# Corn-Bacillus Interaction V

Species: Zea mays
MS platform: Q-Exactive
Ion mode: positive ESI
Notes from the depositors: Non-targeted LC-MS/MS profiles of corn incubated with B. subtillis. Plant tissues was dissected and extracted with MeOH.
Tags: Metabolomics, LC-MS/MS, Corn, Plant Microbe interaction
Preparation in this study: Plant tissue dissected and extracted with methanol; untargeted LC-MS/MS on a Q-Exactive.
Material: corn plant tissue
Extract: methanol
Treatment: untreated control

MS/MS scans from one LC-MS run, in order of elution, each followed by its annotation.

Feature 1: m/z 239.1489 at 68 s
very strong, > 70 %: 89.060 [C4H9O2+] | strong, 30–70 %: 133.088 | medium, 10–30 %: 217.963	216.057	194.947	103.075 [C5H11O2+]	84.961 | weak, ≤ 10 %: 239.151 [C10H23O6+ (precursor)]	195.126	192.951	158.155	155.976	151.098	147.102	134.090	102.971	95.086 [C7H11+]	93.071	90.063	81.071
Ion formula C10H23O6+; adduct and structure open. Class: Organooxygen compounds. Possibly formed in the source.

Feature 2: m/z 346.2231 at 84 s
very strong, > 70 %: 102.091 [C5H12NO+] | strong, 30–70 %: 346.223 [C17H32NO6+ (precursor)] | medium, 10–30 %: 123.117 [C9H15+] | weak, ≤ 10 %: 145.051	128.108	124.121	103.096	81.071	80.949
Ion C17H32NO6+, likely [M+H]+ of C17H31NO6; structure open.
Candidates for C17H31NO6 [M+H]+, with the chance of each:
CC1(C)CC(OC(=O)CCC(=O)OCCO)CC(C)(C)N1CCO (in silico) 0.16
CC1(C)CC(OCCOC(=O)CCC(=O)O)CC(C)(C)N1CCO (in silico) 0.05
none of these 0.79

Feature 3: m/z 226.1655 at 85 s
very strong, > 70 %: 103.075 [C5H11O2+] | strong, 30–70 %: 209.139 [C9H21O5+ (loss of NH3)]	100.112	89.060 [C4H9O2+] | medium, 10–30 %: 209.167	181.951	163.940	162.007	147.102 [C7H15O3+ (loss of C2H9NO2)]	133.086 [C6H13O3+ (loss of C3H11NO2)]	90.977	84.960 | weak, ≤ 10 %: 210.145	203.940	186.958	184.972	170.083	163.004	161.971	143.997	128.952	123.946
Ion formula C9H24NO5+; adduct and structure open.

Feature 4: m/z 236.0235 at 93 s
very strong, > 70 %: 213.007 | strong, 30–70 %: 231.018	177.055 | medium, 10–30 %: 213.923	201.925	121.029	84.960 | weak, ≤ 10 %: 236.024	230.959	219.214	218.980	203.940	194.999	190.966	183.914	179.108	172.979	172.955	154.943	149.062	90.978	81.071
Unknown.

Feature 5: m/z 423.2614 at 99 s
very strong, > 70 %: 213.123 [C10H17N2O3+] | strong, 30–70 %: 310.175 [C15H24N3O4+]	211.144 [C11H19N2O2+]	183.149 [C10H19N2O+] | medium, 10–30 %: 423.262 [C21H35N4O5+ (precursor)]	311.184 [C17H27O5+]	214.130	126.057	116.072	98.061 [C5H8NO+]	86.097 [C5H12N+] | weak, ≤ 10 %: 308.201	245.205	244.117	212.150	195.115	184.153	126.048	114.111	92.943	90.977
Ion C21H35N4O5+, likely [M+H]+ of C21H34N4O5; structure open.
Candidates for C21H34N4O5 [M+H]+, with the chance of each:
CC(C)CC(N)C(=O)N1CCCC1C(=O)N1CCCC1C(=O)N1CCCC1C(=O)O (in silico) 0.12
CCC(C)C(N)C(=O)N1CCCC1C(=O)N1CCCC1C(=O)N1CCCC1C(=O)O (in silico) 0.09
none of these 0.79

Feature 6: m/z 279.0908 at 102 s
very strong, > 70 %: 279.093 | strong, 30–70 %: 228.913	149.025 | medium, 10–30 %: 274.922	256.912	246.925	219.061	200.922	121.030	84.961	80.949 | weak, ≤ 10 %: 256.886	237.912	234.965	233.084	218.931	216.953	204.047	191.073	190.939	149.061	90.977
Not annotated.

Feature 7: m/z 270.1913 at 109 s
very strong, > 70 %: 253.165 [C11H25O6+ (loss of NH3)]	103.075 [C5H11O2+]	89.060 [C4H9O2+] | strong, 30–70 %: 133.086 [C6H13O3+] | medium, 10–30 %: 248.905	192.911	147.104	84.960 | weak, ≤ 10 %: 266.916	254.172	238.917	228.916	220.909	218.933	210.925	177.114	174.902	109.102	104.079	102.971	95.086	81.071
Ion formula C11H28NO6+; adduct and structure open.

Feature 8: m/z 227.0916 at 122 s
very strong, > 70 %: 181.050 [C9H9O4+ (loss of C2H6O)]	155.070 [C8H11O3+ (loss of C3H4O2)] | strong, 30–70 %: 140.047 [C7H8O3+•] | medium, 10–30 %: 227.093 [C11H15O5+ (precursor)]	209.081 [C11H13O4+ (loss of H2O)]	182.053	163.940	123.044 [C7H7O2+] | weak, ≤ 10 %: 210.087	186.958	181.951	181.088	173.083	167.072	162.008	156.074	143.999	141.052	128.952	95.050	90.977	84.960
Ion C11H15O5+, likely [M+H]+ of C11H14O5; structure open.
Candidates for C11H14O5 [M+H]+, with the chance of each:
COc1cc(C(=O)CCO)cc(OC)c1O 0.48
none of these 0.52

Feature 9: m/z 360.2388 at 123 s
very strong, > 70 %: 360.238 [C18H34NO6+ (precursor)] | strong, 30–70 %: 146.118 [C7H16NO2+]	102.091 [C5H12NO+] | medium, 10–30 %: 260.148 [C12H22NO5+]	159.065 [C7H11O4+]	123.117 [C9H15+] | weak, ≤ 10 %: 340.791	320.903	302.892	232.931	224.942	220.121	206.932	184.172	147.122	135.083	115.040 [C5H7O3+]	106.087 [C4H12NO2+]	103.095	99.045 [C5H7O2+]	84.082 [C5H10N+]	81.071 [C6H9+]
Ion C18H34NO6+, likely [M+H]+ of C18H33NO6; structure open.
Candidates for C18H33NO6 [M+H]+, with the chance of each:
COC(=O)CCC(=O)OC1CC(C)(C)N(OCC(C)(C)O)C(C)(C)C1 0.04
CC(C)(O)CON1C(C)(C)CC(OC(=O)CCCC(=O)O)CC1(C)C 0.03
CC1(C)CC(O)CC(C)(C)N1CCOCCOC(=O)CCCC(=O)O (in silico) 0.03
none of these 0.90

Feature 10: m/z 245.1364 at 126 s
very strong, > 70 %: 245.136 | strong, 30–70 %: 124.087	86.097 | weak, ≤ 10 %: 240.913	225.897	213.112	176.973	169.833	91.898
No confident match or formula.

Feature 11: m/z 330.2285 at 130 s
very strong, > 70 %: 116.107 [C6H14NO+] | strong, 30–70 %: 330.227 [C17H32NO5+ (precursor)] | medium, 10–30 %: 123.117 [C9H15+] | weak, ≤ 10 %: 207.124 [C9H19O5+]	199.147	171.151	142.125	124.121	124.089	117.111	115.040	84.081 [C5H10N+]	81.070 [C6H9+]	76.076 [C3H10NO+]
Ion C17H32NO5+, likely [M+H]+ of C17H31NO5; structure open.
Candidates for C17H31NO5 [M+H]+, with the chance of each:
COCCN1C(C)(C)CC(OC(=O)CCCC(=O)O)CC1(C)C (in silico) 0.09
COCCN1C(C)(C)CC(OC(=O)CCC(=O)OC)CC1(C)C (in silico) 0.06
none of these 0.85

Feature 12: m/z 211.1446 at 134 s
very strong, > 70 %: 211.144 [C11H19N2O2+ (precursor)] | strong, 30–70 %: 86.097 [C5H12N+] | medium, 10–30 %: 98.060 [C5H8NO+] | weak, ≤ 10 %: 194.120	193.089	192.104	183.149 [C10H19N2O+ (loss of CO)]	179.073	165.093	165.057	147.992	138.128 [C9H16N+ (loss of C2H3NO2)]	135.119	123.045	114.093 [C6H12NO+ (loss of C5H7NO)]	109.066	107.086 [C8H11+]	88.953	88.077 [C4H10NO+]	87.101	84.960	80.949
Ion C11H19N2O2+, likely [M+H]+ of C11H18N2O2; structure open.
Candidates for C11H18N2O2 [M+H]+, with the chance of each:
Cyclo(proline-leucine), CC(C)CC1NC(=O)C2CCCN2C1=O 0.12
none of these 0.88

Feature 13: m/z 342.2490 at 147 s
very strong, > 70 %: 133.086 [C6H13O3+] | strong, 30–70 %: 89.060 [C4H9O2+] | medium, 10–30 %: 191.130	86.097 | weak, ≤ 10 %: 327.202	325.226	303.126	185.167	183.115	175.077	134.090	132.103	116.072	106.021	87.045	84.961
Ion C15H36NO7+, likely [M+NH4]+ of C15H32O7; structure open.
Candidates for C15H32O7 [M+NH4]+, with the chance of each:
CC(O)COC(C)COC(C)COCCOCCOCCO (in silico) 0.10
CC(CO)OCC(C)OCC(C)OCCOCCOCCO (in silico) 0.07
none of these 0.83

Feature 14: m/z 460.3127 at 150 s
very strong, > 70 %: 89.060 [C4H9O2+] | strong, 30–70 %: 133.086 [C6H13O3+] | medium, 10–30 %: 177.115 [C11H15NO+•]	87.044 [C4H7O2+] | weak, ≤ 10 %: 443.292	260.153	232.929	140.070	134.091	131.071	123.119	102.092
Ion C20H46NO10+, likely [M+NH4]+ of C20H42O10; structure open. Class: Organooxygen compounds.
Candidates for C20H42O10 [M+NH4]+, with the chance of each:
OCCOCCOCCOCCOCCCCOCCOCCOCCOCCO 0.48
PEG-10EO, CCOCCOCCOCCOCCOCCOCCOCCOCCOCCO 0.08
none of these 0.44

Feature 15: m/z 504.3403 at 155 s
very strong, > 70 %: 133.086 [C6H13O3+]	89.060 [C4H9O2+] | medium, 10–30 %: 177.114 [C11H15NO+•]	87.044 [C4H7O2+] | weak, ≤ 10 %: 140.069	134.090	90.064	85.066
Ion C22H50NO11+, likely [M+NH4]+ of C22H46O11; structure open.
Candidates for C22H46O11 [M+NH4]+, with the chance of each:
CCOCCOCCOCCOCCOCCOCCOCCOCCOCCOCCO 0.50
CCC(O)COCCOCCOCCOCCOCCOCCOCCOCCOCCO 0.04
none of these 0.46

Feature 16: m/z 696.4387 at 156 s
very strong, > 70 %: 133.088	89.060 [C4H9O2+] | medium, 10–30 %: 177.112 [C8H17O4+]	87.044 [C4H7O2+] | weak, ≤ 10 %: 532.840	382.870	185.828	144.105	134.091	131.072
Ion formula C30H66NO16+; adduct and structure open.

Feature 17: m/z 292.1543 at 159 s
very strong, > 70 %: 292.154 [C16H22NO4+ (precursor)] | strong, 30–70 %: 161.060 [C10H9O2+] | medium, 10–30 %: 246.149 [C15H20NO2+ (loss of CH2O2)]	228.918	86.097 [C5H12N+] | weak, ≤ 10 %: 275.129 [C16H19O4+ (loss of NH3)]	275.097	232.930	229.125	218.932	200.922	190.088	173.097 [C12H13O+]	163.055 [C13H7+]	162.065	137.061 [C8H9O2+]	133.102 [C10H13+]	131.050 [C9H7O+]	125.061	87.045 [C4H7O2+]	84.961	81.070 [C6H9+]
Ion C16H22NO4+, likely [M+H]+ of C16H21NO4; structure open.

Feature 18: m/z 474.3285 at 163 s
very strong, > 70 %: 89.060 [C4H9O2+] | strong, 30–70 %: 133.086 [C6H13O3+] | medium, 10–30 %: 177.112 [C8H17O4+]	87.045 [C4H7O2+] | weak, ≤ 10 %: 457.304 [C21H45O10+ (loss of NH3)]	447.353	427.100	373.319	362.907	340.922	337.930	323.207	283.177	282.347	178.117	140.069	134.091	116.108	102.092
Ion C21H48NO10+, likely [M+NH4]+ of C21H44O10; structure open. Class: Organooxygen compounds.
Candidates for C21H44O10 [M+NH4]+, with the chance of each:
CCCOCCOCCOCCOCCOCCOCCOCCOCCOCCO 0.10
CC(O)COC(C)COC(C)COCCOCCOCCOCCOCCOCCO (in silico) 0.08
CC(CO)OCC(C)OCC(C)OCCOCCOCCOCCOCCOCCO (in silico) 0.07
CC(C)OCCOCCOCCOCCOCCOCCOCCOCCOCCO 0.03
none of these 0.72

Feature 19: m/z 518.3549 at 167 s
very strong, > 70 %: 133.086 [C6H13O3+]	89.060 [C4H9O2+] | medium, 10–30 %: 177.115 [C11H15NO+•]	87.045 [C4H7O2+] | weak, ≤ 10 %: 401.379	299.064	280.714	160.092	140.108	140.069	134.091	123.011	101.908	90.064	89.025
Ion formula C23H52NO11+; adduct and structure open.

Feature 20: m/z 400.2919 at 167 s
very strong, > 70 %: 133.086 [C6H13O3+] | strong, 30–70 %: 89.060 [C4H9O2+] | medium, 10–30 %: 191.128 [C9H19O4+] | weak, ≤ 10 %: 383.269	250.943	206.931	134.090	90.064	87.045 [C4H7O2+]
Ion C18H42NO8+, likely [M+NH4]+ of C18H38O8; structure open.
Candidates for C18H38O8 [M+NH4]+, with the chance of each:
CC(O)COC(C)COC(C)COC(C)COCCOCCOCCO (in silico) 0.07
CC(CO)OCC(C)OCC(C)OCC(C)OCCOCCOCCO (in silico) 0.06
none of these 0.87

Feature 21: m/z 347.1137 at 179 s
very strong, > 70 %: 151.039 [C8H7O3+] | strong, 30–70 %: 196.073 [C10H12O4+•]	178.063 [C10H10O3+•]	149.060 [C9H9O2+] | medium, 10–30 %: 177.057	167.070 [C9H11O3+]	153.055 [C8H9O3+]	137.061	135.046 | weak, ≤ 10 %: 329.199	195.069	179.068	166.063	165.057	152.045	150.067	147.046	125.061 [C7H9O2+]	123.045 [C7H7O2+]	121.066 [C8H9O+]	95.050 [C6H7O+]	81.071 [C6H9+]
Ion C18H19O7+, likely [M+H]+ of C18H18O7; structure open.
Candidates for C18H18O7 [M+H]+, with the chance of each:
COc1cc(C(=O)C(CO)Oc2ccc(C=O)cc2OC)ccc1O (in silico) 0.16
none of these 0.84

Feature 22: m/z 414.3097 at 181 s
very strong, > 70 %: 89.060 [C4H9O2+] | strong, 30–70 %: 147.102 [C7H15O3+] | medium, 10–30 %: 205.147 [C13H19NO+•] | weak, ≤ 10 %: 397.286	148.107	133.088	117.092	90.064	87.045 [C4H7O2+]
Ion C19H44NO8+, likely [M+NH4]+ of C19H40O8; structure open.

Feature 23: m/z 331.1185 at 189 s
very strong, > 70 %: 253.086 [C16H13O3+ (loss of C2H6O3)]	225.091 [C15H13O2+] | strong, 30–70 %: 313.106 [C18H17O5+ (loss of H2O)]	285.111 [C17H17O4+ (loss of CH2O2)]	254.091	161.059 [C10H9O2+]	137.060 [C8H9O2+] | medium, 10–30 %: 331.120 [C18H19O6+ (precursor)]	281.085	226.098 [C15H14O2+•]	221.063	149.062	109.066 [C7H9O+] | weak, ≤ 10 %: 314.115	301.108 [C17H17O5+ (loss of CH2O)]	286.118	222.069	213.094	197.098	193.067	181.066 [C13H9O+]	162.067
Ion C18H19O6+, likely [M+H]+ of C18H18O6; structure open.
Candidates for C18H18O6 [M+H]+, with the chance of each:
Ficusal, COc1cc(C2Oc3c(OC)cc(C=O)cc3C2CO)ccc1O 0.34
COc1cc(O)cc(C2Oc3c(OC)cc(C=O)cc3C2CO)c1 0.05
3,4-bis(4-hydroxy-3-methoxyphenyl)oxolan-2-one, COc1cc(C2COC(=O)C2c2ccc(O)c(OC)c2)ccc1O 0.05
none of these 0.56

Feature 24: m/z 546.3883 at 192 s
very strong, > 70 %: 133.086 [C6H13O3+]	89.060 [C4H9O2+] | medium, 10–30 %: 87.045 [C4H7O2+] | weak, ≤ 10 %: 447.354	320.038	279.800	279.184	221.141	188.107	177.114	140.069	134.090	131.071	129.991	117.092
Ion C25H56NO11+, likely [M+NH4]+ of C25H52O11; structure open. Class: Organooxygen compounds.
Candidates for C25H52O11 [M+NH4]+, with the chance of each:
CC(CO)OCC(C)OCC(C)OCC(C)OCC(C)OCCOCCOCCOCCOCCO (in silico) 0.11
CC(O)COC(C)COC(C)COC(C)COC(C)COCCOCCOCCOCCOCCO (in silico) 0.05
none of these 0.84

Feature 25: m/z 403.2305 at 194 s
very strong, > 70 %: 403.230 [C18H36NaO8+ (precursor)]	331.209 [C15H32NaO6+ (loss of C3H4O2)] | medium, 10–30 %: 332.212 | weak, ≤ 10 %: 387.235	331.173	250.941	232.931
Ion C18H36NaO8+, likely [M+Na]+ of C18H36O8; structure open.
Candidates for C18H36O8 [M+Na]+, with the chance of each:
CCC(C)COCCOCCOCCOCCOCCOCCC(=O)O 0.24
CC(O)COC(C)COC(C)COC(C)COC(C)COCCC(=O)O 0.23
CCCCCOCCOCCOCCOCCOCCOCCC(=O)O 0.04
none of these 0.49
